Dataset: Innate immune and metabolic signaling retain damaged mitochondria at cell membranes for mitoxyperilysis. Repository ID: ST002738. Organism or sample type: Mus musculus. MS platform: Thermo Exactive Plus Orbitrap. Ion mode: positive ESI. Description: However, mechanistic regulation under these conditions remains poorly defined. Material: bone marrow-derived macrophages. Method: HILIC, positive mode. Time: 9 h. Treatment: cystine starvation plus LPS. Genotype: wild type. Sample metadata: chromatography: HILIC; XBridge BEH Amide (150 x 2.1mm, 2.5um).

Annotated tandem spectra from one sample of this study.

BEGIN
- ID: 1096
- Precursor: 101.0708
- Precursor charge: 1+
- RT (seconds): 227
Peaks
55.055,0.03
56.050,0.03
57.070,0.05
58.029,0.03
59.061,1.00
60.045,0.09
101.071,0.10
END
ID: Likely formula C4H8N2O ([M+H]+, ion C4H9N2O+). (p = 0.72).
Annotated peaks: m/z 59.061 C2H7N2+ loss of C2H2O; m/z 60.045 C2H6NO+ loss of C2H3N; m/z 101.071 C4H9N2O+ precursor

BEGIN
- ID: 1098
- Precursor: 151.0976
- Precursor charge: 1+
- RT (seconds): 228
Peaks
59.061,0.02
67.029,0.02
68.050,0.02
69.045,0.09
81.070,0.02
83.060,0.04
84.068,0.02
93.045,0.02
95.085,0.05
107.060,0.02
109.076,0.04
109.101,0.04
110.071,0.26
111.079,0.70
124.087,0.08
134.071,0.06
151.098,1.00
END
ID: Composition C7H11N4+; not identified further. (p = 0.99).
Annotated peaks: m/z 69.045 C3H5N2+ loss of C4H6N2; m/z 83.060 C4H7N2+ loss of C3H4N2; m/z 109.076 C6H9N2+ loss of CH2N2; m/z 110.071 C5H8N3+ loss of C2H3N; m/z 124.087 C6H10N3+ loss of HCN; m/z 134.071 C7H8N3+ loss of NH3; m/z 151.098 C7H11N4+ precursor

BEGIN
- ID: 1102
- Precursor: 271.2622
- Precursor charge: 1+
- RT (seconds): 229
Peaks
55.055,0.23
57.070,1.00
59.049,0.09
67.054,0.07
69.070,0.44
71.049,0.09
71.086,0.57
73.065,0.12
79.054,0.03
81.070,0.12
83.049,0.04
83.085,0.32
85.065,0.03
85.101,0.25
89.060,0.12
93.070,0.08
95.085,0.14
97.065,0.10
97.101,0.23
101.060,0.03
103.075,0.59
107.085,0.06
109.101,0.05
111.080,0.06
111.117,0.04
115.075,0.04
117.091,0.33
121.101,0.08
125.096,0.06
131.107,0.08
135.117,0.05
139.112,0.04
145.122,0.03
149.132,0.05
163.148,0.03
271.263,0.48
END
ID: Likely formula C17H34O2 ([M+H]+, ion C17H35O2+). Likely class: Fatty Acyls. (p = 0.99).
Candidates for C17H34O2 [M+H]+, with the chance of each: Methyl hexadecanoate, CCCCCCCCCCCCCCCC(=O)OC 0.19; something else 0.81
Annotated peaks: m/z 55.055 C4H7+; m/z 57.070 C4H9+; m/z 59.049 C3H7O+; m/z 67.054 C5H7+; m/z 69.070 C5H9+; m/z 71.049 C4H7O+; m/z 71.086 C5H11+; m/z 73.065 C4H9O+; m/z 81.070 C6H9+; m/z 83.049 C5H7O+; m/z 83.085 C6H11+; m/z 85.101 C6H13+; m/z 93.070 C7H9+; m/z 95.085 C7H11+; m/z 97.065 C6H9O+; m/z 97.101 C7H13+; m/z 103.075 C5H11O2+; m/z 107.085 C8H11+; m/z 109.101 C8H13+; m/z 111.080 C7H11O+; m/z 117.091 C6H13O2+; m/z 121.101 C9H13+; m/z 125.096 C8H13O+; m/z 131.107 C7H15O2+; m/z 135.117 C10H15+; m/z 149.132 C11H17+; m/z 271.263 C17H35O2+ precursor

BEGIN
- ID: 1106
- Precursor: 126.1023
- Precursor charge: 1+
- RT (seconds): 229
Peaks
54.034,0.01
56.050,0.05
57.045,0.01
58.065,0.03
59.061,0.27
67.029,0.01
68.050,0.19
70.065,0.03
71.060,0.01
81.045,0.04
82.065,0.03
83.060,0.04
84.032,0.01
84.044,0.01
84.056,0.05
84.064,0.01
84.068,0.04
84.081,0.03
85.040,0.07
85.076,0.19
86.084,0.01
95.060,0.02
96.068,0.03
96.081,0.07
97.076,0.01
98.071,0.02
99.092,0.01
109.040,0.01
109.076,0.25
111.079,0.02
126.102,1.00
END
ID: Composition C6H12N3+; not identified further. (p = 1.00).
Annotated peaks: m/z 56.050 C3H6N+ loss of C3H6N2; m/z 58.065 C3H8N+ loss of C3H4N2; m/z 59.061 C2H7N2+ loss of C4H5N; m/z 67.029 C3H3N2+ loss of C3H9N; m/z 68.050 C4H6N+ loss of C2H6N2; m/z 70.065 C4H8N+ loss of C2H4N2; m/z 81.045 C4H5N2+ loss of C2H7N; m/z 82.065 C5H8N+ loss of CH4N2; m/z 83.060 C4H7N2+ loss of C2H5N; m/z 84.056 C3H6N3+ loss of C3H6; m/z 84.081 C5H10N+ loss of CH2N2; m/z 85.076 C4H9N2+ loss of C2H3N; m/z 95.060 C5H7N2+ loss of CH5N; m/z 97.076 C5H9N2+ loss of CH3N; m/z 98.071 C4H8N3+ loss of C2H4; m/z 99.092 C5H11N2+ loss of HCN; m/z 109.076 C6H9N2+ loss of NH3; m/z 126.102 C6H12N3+ precursor

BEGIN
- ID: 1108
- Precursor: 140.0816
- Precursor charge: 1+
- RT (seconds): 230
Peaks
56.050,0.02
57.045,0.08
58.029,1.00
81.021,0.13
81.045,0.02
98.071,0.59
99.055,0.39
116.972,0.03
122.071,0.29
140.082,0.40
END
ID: Composition C6H10N3O+; not identified further. (p = 1.00).
Annotated peaks: m/z 57.045 C2H5N2+ loss of C4H5NO; m/z 58.029 C2H4NO+ loss of C4H6N2; m/z 81.021 C4H3NO+•; m/z 98.071 C4H8N3+ loss of C2H2O; m/z 99.055 C4H7N2O+ loss of C2H3N; m/z 122.071 C6H8N3+ loss of H2O; m/z 140.082 C6H10N3O+ precursor
